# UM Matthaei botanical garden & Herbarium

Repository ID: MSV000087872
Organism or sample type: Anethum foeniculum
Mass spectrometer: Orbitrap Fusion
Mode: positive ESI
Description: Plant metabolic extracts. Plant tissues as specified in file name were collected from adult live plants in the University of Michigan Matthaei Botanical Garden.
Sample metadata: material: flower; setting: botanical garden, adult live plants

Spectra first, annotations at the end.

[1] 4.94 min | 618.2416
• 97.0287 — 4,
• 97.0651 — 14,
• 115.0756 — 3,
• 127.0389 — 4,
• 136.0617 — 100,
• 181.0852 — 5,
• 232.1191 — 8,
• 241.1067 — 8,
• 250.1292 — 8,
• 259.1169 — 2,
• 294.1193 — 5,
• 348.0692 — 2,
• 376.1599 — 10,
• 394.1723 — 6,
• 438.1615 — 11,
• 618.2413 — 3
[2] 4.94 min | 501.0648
• 119.1045 — 4,
• 121.0651 — 6 "C8H9O+",
• 199.0209 — 9 "C6H8NaO6+",
• 277.0501 — 6 "C17H9O4+",
• 309.0757 — 22 "C18H13O5+",
• 325.0316 — 100 "C15H10NaO7+",
• 334.7698 — 9,
• 334.8101 — 14,
• 374.1566 — 13,
• 416.1694 — 5,
• 501.0655 — 18 "C21H18NaO13+ (precursor)"
[3] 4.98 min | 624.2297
• 97.0289 — 16 "C5H5O2+",
• 99.0441 — 5 "C5H7O2+",
• 105.0184 — 13 "C3H5O4+",
• 109.0285 — 12 "C6H5O2+",
• 127.0391 — 40 "C6H7O3+",
• 137.0596 — 61 "C8H9O2+",
• 145.0493 — 21 "C6H9O4+",
• 159.0284 — 11 "C6H7O5+",
• 166.1541 — 3,
• 169.8575 — 3,
• 172.0519 — 3,
• 175.0751 — 100 "C11H11O2+",
• 187.0750 — 27 "C12H11O2+",
• 189.0909 — 9 "C12H13O2+",
• 205.0856 — 45 "C12H13O3+",
• 213.0386 — 4 "C9H9O6+",
• 217.0855 — 8 "C13H13O3+",
• 231.0496 — 10 "C9H11O7+",
• 235.0963 — 51 "C13H15O4+",
• 271.0965 — 14 "C16H15O4+",
• 279.1016 — 4,
• 291.1019 — 10 "C19H15O3+",
• 311.1263 — 13,
• 323.1267 — 21 "C20H19O4+",
• 325.1422 — 6 "C20H21O4+",
• 341.1376 — 43 "C20H21O5+",
• 447.0902 — 5,
• 448.0973 — 12,
• 456.1724 — 5 "C17H30NO13+",
• 544.2487 — 4
[4] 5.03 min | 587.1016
• 85.9655 — 5,
• 156.9790 — 5,
• 205.0204 — 5,
• 227.0528 — 10 "C8H12NaO6+",
• 271.0423 — 18 "C9H12NaO8+",
• 289.0864 — 9 "C19H13O3+",
• 321.1108 — 22,
• 338.0390 — 12 "C16H11NaO7+•",
• 339.0476 — 44 "C16H12NaO7+",
• 501.0941 — 8,
• 543.1093 — 24 "C24H24NaO13+ (CO2 lost)",
• 587.0994 — 100 "C25H24NaO15+ (precursor)"
[5] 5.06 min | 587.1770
• 85.0289 — 6 "C4H5O2+",
• 127.0388 — 6 "C6H7O3+",
• 249.0897 — 4,
• 261.0899 — 11 "C18H13O2+",
• 271.0424 — 3,
• 277.0854 — 7 "C18H13O3+",
• 289.0855 — 25 "C19H13O3+",
• 290.0936 — 3,
• 306.0878 — 4,
• 309.1118 — 25 "C19H17O4+",
• 321.1118 — 100 "C20H17O4+",
• 543.1147 — 3
[6] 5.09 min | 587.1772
• 69.0342 — 3,
• 82.9069 — 3,
• 85.0288 — 4 "C4H5O2+",
• 109.0288 — 4 "C6H5O2+",
• 127.0392 — 5 "C6H7O3+",
• 137.0593 — 2,
• 149.1293 — 2,
• 159.0288 — 3,
• 187.0753 — 2,
• 222.8578 — 2,
• 224.7495 — 3,
• 249.0920 — 3,
• 261.0913 — 11 "C18H13O2+",
• 271.0443 — 2,
• 277.0855 — 7 "C18H13O3+",
• 289.0858 — 27 "C19H13O3+",
• 290.0931 — 4,
• 306.0881 — 5,
• 307.0979 — 4,
• 309.1121 — 26 "C19H17O4+",
• 321.1115 — 100 "C20H17O4+",
• 334.7722 — 6,
• 334.8113 — 4,
• 415.7991 — 2
[7] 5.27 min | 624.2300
• 81.0338 — 6 "C5H5O+",
• 85.0289 — 19 "C4H5O2+",
• 97.0285 — 12 "C5H5O2+",
• 109.0287 — 18 "C6H5O2+",
• 127.0382 — 34 "C6H7O3+",
• 129.0701 — 5 "C10H9+",
• 137.0595 — 69 "C8H9O2+",
• 145.0493 — 14 "C6H9O4+",
• 159.0283 — 12 "C6H7O5+",
• 163.0754 — 14 "C10H11O2+",
• 179.0697 — 8 "C10H11O3+",
• 231.0505 — 8 "C9H11O7+",
• 309.1113 — 8 "C19H17O4+",
• 317.0658 — 8 "C16H13O7+",
• 323.1266 — 25 "C20H19O4+",
• 334.7853 — 12,
• 334.8248 — 23,
• 334.8862 — 7,
• 341.1380 — 100 "C20H21O5+",
• 359.1482 — 71 "C20H23O6+",
• 422.9019 — 8
[8] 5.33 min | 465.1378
• 82.9072 — 1,
• 202.0607 — 2,
• 212.2103 — 1,
• 217.0831 — 7 "C11H14NaO3+",
• 227.0520 — 5 "C8H12NaO6+",
• 271.0412 — 5,
• 317.0281 — 5 "C13H10NaO8+",
• 334.7933 — 2,
• 334.8326 — 3,
• 379.1360 — 15 "C17H24NaO8+ (C3H2O3 lost)",
• 403.1339 — 4,
• 406.1220 — 2,
• 421.1460 — 64 "C19H26NaO9+ (CO2 lost)",
• 450.1160 — 2,
• 465.1357 — 100 "C20H26NaO11+ (precursor)"
[9] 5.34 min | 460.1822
• 81.0345 — 3,
• 84.0100 — 3,
• 85.0288 — 44 "C4H5O2+",
• 87.0079 — 6 "C3H3O3+",
• 97.0288 — 13 "C5H5O2+",
• 99.0441 — 6 "C5H7O2+",
• 105.0183 — 19 "C3H5O4+",
• 109.0284 — 18 "C6H5O2+",
• 121.9066 — 3,
• 127.0389 — 64 "C6H7O3+",
• 129.0181 — 4,
• 145.0494 — 33 "C6H9O4+",
• 159.0287 — 14 "C6H7O5+",
• 166.0533 — 9,
• 195.1013 — 100 "C11H15O3+",
• 219.1018 — 5 "C13H15O3+",
• 231.0498 — 9 "C9H11O7+"
[10] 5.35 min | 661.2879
• 122.0965 — 4 "C8H12N+",
• 138.0914 — 8 "C8H12NO+",
• 140.1068 — 9 "C8H14NO+",
• 150.0910 — 2,
• 216.1382 — 6 "C14H18NO+",
• 287.1016 — 3,
• 299.1022 — 9 "C16H15N2O4+",
• 366.1805 — 3,
• 418.1754 — 6 "C24H24N3O4+",
• 422.1714 — 4 "C23H24N3O5+",
• 442.1966 — 7 "C23H28N3O6+",
• 444.1541 — 3,
• 450.2010 — 5 "C25H28N3O5+",
• 462.1634 — 4,
• 464.1827 — 6 "C25H26N3O6+",
• 476.1808 — 14 "C26H26N3O6+",
• 494.1915 — 100 "C26H28N3O7+",
• 496.2071 — 24 "C26H30N3O7+",
• 583.2552 — 3,
• 611.2501 — 3,
• 615.2772 — 3,
• 629.2579 — 5 "C34H37N4O8+ (CH4O lost)",
• 633.2905 — 7 "C34H41N4O8+ (CO lost)",
• 661.2853 — 7 "C35H41N4O9+ (precursor)"
[11] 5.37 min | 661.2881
• 122.0964 — 11 "C8H12N+",
• 138.0913 — 9 "C8H12NO+",
• 140.1068 — 11 "C8H14NO+",
• 150.0912 — 5 "C9H12NO+",
• 202.1227 — 3,
• 216.1382 — 19 "C14H18NO+",
• 287.1035 — 3,
• 299.1029 — 6 "C16H15N2O4+",
• 334.8170 — 7,
• 334.8642 — 3,
• 334.9632 — 3,
• 366.1818 — 6 "C21H24N3O3+",
• 390.1435 — 3,
• 410.1696 — 4 "C22H24N3O5+",
• 418.1760 — 10 "C24H24N3O4+",
• 420.1905 — 5 "C24H26N3O4+",
• 422.1697 — 6 "C23H24N3O5+",
• 436.1900 — 3,
• 442.1978 — 7 "C23H28N3O6+",
• 444.1553 — 7 "C25H22N3O5+",
• 446.1720 — 3,
• 450.2039 — 5 "C25H28N3O5+",
• 462.1647 — 9 "C25H24N3O6+",
• 464.1834 — 7,
• 476.1800 — 14,
• 494.1913 — 100 "C26H28N3O7+",
• 496.2089 — 16 "C26H30N3O7+",
• 539.2662 — 5,
• 557.2767 — 4,
• 583.2551 — 6 "C33H35N4O6+ (C2H6O3 lost)",
• 585.2687 — 6,
• 611.2484 — 7 "C34H35N4O7+ (CH6O2 lost)",
• 615.2847 — 5 "C34H39N4O7+ (CH2O2 lost)",
• 629.2575 — 13,
• 633.2900 — 7 "C34H41N4O8+ (CO lost)",
• 661.2850 — 11 "C35H41N4O9+ (precursor)"
[12] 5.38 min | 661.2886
• 72.0214 — 4,
• 122.0961 — 8 "C8H12N+",
• 138.0913 — 9 "C8H12NO+",
• 140.1067 — 10 "C8H14NO+",
• 216.1374 — 8,
• 239.2274 — 5,
• 299.1001 — 9,
• 340.7341 — 4,
• 418.1769 — 6 "C24H24N3O4+",
• 422.1665 — 8,
• 444.1459 — 5 "C26H22NO6+",
• 464.1792 — 7,
• 470.0881 — 5,
• 476.1805 — 16 "C26H26N3O6+",
• 494.1908 — 100 "C26H28N3O7+",
• 496.2064 — 23 "C26H30N3O7+",
• 611.2538 — 10 "C34H35N4O7+ (CH6O2 lost)",
• 629.2571 — 7
[13] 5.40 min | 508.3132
• 59.0804 — 3,
• 69.0707 — 5 "C5H9+",
• 81.0705 — 5 "C6H9+",
• 93.0704 — 7 "C7H9+",
• 95.0862 — 4,
• 105.0700 — 4 "C8H9+",
• 107.0855 — 5 "C8H11+",
• 119.0858 — 6 "C9H11+",
• 121.1015 — 6 "C9H13+",
• 125.0968 — 4,
• 125.1172 — 3,
• 131.0854 — 4,
• 133.1009 — 12 "C10H13+",
• 135.1159 — 5,
• 145.0496 — 4 "C6H9O4+",
• 147.1162 — 8 "C11H15+",
• 149.0957 — 5 "C10H13O+",
• 149.1322 — 11 "C11H17+",
• 159.1167 — 10 "C12H15+",
• 177.1261 — 5,
• 189.1122 — 8 "C9H17O4+",
• 195.1376 — 73 "C12H19O2+",
• 213.1481 — 51 "C12H21O3+",
• 235.1693 — 8 "C15H23O2+",
• 257.1901 — 8 "C18H25O+",
• 275.2001 — 100 "C18H27O2+",
• 293.2121 — 17
[14] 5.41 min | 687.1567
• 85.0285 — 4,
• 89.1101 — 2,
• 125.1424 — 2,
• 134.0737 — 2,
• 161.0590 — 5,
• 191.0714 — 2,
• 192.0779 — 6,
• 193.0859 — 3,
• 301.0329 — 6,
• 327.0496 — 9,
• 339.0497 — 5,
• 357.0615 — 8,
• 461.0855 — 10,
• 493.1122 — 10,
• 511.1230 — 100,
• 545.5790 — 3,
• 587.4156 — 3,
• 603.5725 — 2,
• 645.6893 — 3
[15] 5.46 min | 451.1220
• 162.0282 — 1,
• 167.0304 — 1,
• 202.0599 — 2,
• 203.0677 — 15 "C10H12NaO3+",
• 227.0527 — 5 "C8H12NaO6+",
• 271.0419 — 8 "C9H12NaO8+",
• 334.7757 — 1,
• 334.8104 — 1,
• 365.1198 — 5 "C16H22NaO8+ (C3H2O3 lost)",
• 366.0916 — 1,
• 407.1308 — 42 "C18H24NaO9+ (CO2 lost)",
• 451.1205 — 100 "C19H24NaO11+ (precursor)"
[16] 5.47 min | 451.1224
• 150.1845 — 3,
• 173.1636 — 3,
• 198.9732 — 3 "C3H3O10+",
• 202.0597 — 3,
• 203.0673 — 9 "C10H12NaO3+",
• 271.0425 — 11 "C9H12NaO8+",
• 280.1747 — 4,
• 297.6865 — 3,
• 350.0626 — 3,
• 365.1188 — 3,
• 407.1302 — 38 "C18H24NaO9+ (CO2 lost)",
• 451.1206 — 100 "C19H24NaO11+ (precursor)"
[17] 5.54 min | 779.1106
• 72.9633 — 5,
• 113.0234 — 7 "C5H5O3+",
• 131.0329 — 6,
• 153.0184 — 16 "C7H5O4+",
• 170.0592 — 6,
• 182.1827 — 7,
• 234.2235 — 6,
• 266.7486 — 6,
• 273.0394 — 47 "C14H9O6+",
• 301.0339 — 32 "C15H9O7+",
• 302.0420 — 18 "C15H10O7+•",
• 303.0498 — 100 "C15H11O7+",
• 311.8998 — 5,
• 313.0340 — 42 "C16H9O7+",
• 585.0654 — 19 "C30H17O13+",
• 603.0760 — 68 "C30H19O14+"
[18] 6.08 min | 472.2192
• 82.9068 — 5,
• 85.0288 — 20 "C4H5O2+",
• 87.0081 — 11 "C3H3O3+",
• 97.0287 — 28 "C5H5O2+",
• 105.0184 — 17 "C3H5O4+",
• 109.0285 — 16 "C6H5O2+",
• 127.0390 — 67 "C6H7O3+",
• 135.0804 — 11 "C9H11O+",
• 145.0494 — 64 "C6H9O4+",
• 157.0494 — 5 "C7H9O4+",
• 159.0288 — 8 "C6H7O5+",
• 159.0654 — 8 "C7H11O4+",
• 163.0598 — 5 "C6H11O5+",
• 183.0300 — 4 "C8H7O5+",
• 186.7719 — 4,
• 195.0286 — 10 "C9H7O5+",
• 199.1319 — 4,
• 213.0390 — 43 "C9H9O6+",
• 231.0498 — 100 "C9H11O7+",
• 248.9738 — 4,
• 249.0598 — 47 "C9H13O8+",
• 294.9281 — 4,
• 334.9488 — 8

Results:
1 (618.2416): No annotation.
2 (501.0648): C21H18NaO13+; most likely C21H18O13 as [M+Na]+. No structure assigned.
Chance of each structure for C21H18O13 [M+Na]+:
- 0.16 Quercetin-3-O-glucuronide, O=C(O)C1OC(Oc2c(-c3ccc(O)c(O)c3)oc3cc(O)cc(O)c3c2=O)C(O)C(O)C1O
- 0.84 none of these
3 (624.2297): C29H38NO14+; most likely C29H34O14 as [M+NH4]+. No structure assigned. Class: Lignan glycosides.
Chance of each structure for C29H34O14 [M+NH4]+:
- 0.15 COc1cc(C2OCC3C(c4ccc(OC5OC(COC(=O)CC(=O)O)C(O)C(O)C5O)c(OC)c4)OCC23)ccc1O (in silico)
- 0.85 none of these
4 (587.1016): C25H24NaO15+; most likely C25H24O15 as [M+Na]+. No structure assigned. Class: Flavonoids.
Chance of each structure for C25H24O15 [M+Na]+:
- 0.23 Isorhamnetin 3-(6''-malonylglucoside), COc1cc(-c2oc3cc(O)cc(O)c3c(=O)c2OC2OC(COC(=O)CC(=O)O)C(O)C(O)C2O)ccc1O
- 0.09 COc1cc(O)c2c(=O)c(OC3OC(COC(=O)CC(=O)O)C(O)C(O)C3O)c(-c3ccc(O)c(O)c3)oc2c1 (in silico)
- 0.03 COc1ccc(-c2oc3cc(O)cc(O)c3c(=O)c2OC2OC(COC(=O)CC(=O)O)C(O)C(O)C2O)cc1O (in silico)
- 0.65 none of these
5 (587.1770): Composition C29H31O13+; not identified further.
6 (587.1772): Composition C29H31O13+; not identified further.
7 (624.2300): C29H38NO14+; most likely C29H34O14 as [M+NH4]+. No structure assigned. Class: Lignan glycosides.
8 (465.1378): C20H26NaO11+; most likely C20H26O11 as [M+Na]+. No structure assigned.
Chance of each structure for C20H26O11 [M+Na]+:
- 0.18 CC=Cc1cc(OC)c(OC2OC(COC(=O)CC(=O)O)C(O)C(O)C2O)c(OC)c1 (in silico)
- 0.82 none of these
9 (460.1822): C20H30NO11+; most likely C20H26O11 as [M+NH4]+. No structure assigned.
Chance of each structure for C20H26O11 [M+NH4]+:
- 0.11 C=CCc1cc(OC)c(OC2OC(COC(=O)CC(=O)O)C(O)C(O)C2O)c(OC)c1 (in silico)
- 0.89 none of these
10 (661.2879): C35H41N4O9+; most likely C35H40N4O9 as [M+H]+. No structure assigned. Class: Tetrapyrroles and derivatives.
11 (661.2881): C35H41N4O9+; most likely C35H40N4O9 as [M+H]+. No structure assigned. Class: Tetrapyrroles and derivatives.
12 (661.2886): C35H41N4O9+; most likely C35H40N4O9 as [M+H]+. No structure assigned. Class: Tetrapyrroles and derivatives.
13 (508.3132): C24H46NO10+; most likely C24H42O10 as [M+NH4]+. No structure assigned.
14 (687.1567): No confident match or formula.
15 (451.1220): C19H24NaO11+; most likely C19H24O11 as [M+Na]+. No structure assigned. Class: Organooxygen compounds.
16 (451.1224): C19H24NaO11+; most likely C19H24O11 as [M+Na]+. No structure assigned. Class: Organooxygen compounds.
17 (779.1106): C36H27O20+; most likely C36H26O20 as [M+H]+. No structure assigned. Class: Flavonoids.
18 (472.2192): C22H34NO10+; most likely C22H30O10 as [M+NH4]+. No structure assigned.
